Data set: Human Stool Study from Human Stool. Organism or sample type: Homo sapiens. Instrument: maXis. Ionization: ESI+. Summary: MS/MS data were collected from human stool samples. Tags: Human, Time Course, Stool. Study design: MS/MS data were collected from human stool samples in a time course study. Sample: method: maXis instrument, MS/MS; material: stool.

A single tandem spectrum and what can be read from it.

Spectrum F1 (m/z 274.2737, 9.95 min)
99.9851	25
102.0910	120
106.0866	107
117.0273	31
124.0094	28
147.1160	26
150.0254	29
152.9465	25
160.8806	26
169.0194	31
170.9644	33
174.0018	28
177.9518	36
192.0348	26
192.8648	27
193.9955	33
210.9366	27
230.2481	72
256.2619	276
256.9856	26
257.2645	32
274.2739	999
The ion is C16H36NO2+. Confidence 0.92.
Candidates, with the chance of each: 0.24 Lauryldiethanolamine, CCCCCCCCCCCCN(CCO)CCO as [M+H]+; 0.15 Palmitic acid, CCCCCCCCCCCCCCCC(=O)O as [M+NH4]+; 0.61 other
Annotated peaks: m/z 102.0910 C5H12NO+; m/z 106.0866 C4H12NO2+; m/z 230.2481 C14H32NO+ loss of C2H4O; m/z 256.2619 C16H34NO+ loss of H2O; m/z 274.2739 C16H36NO2+ (precursor)
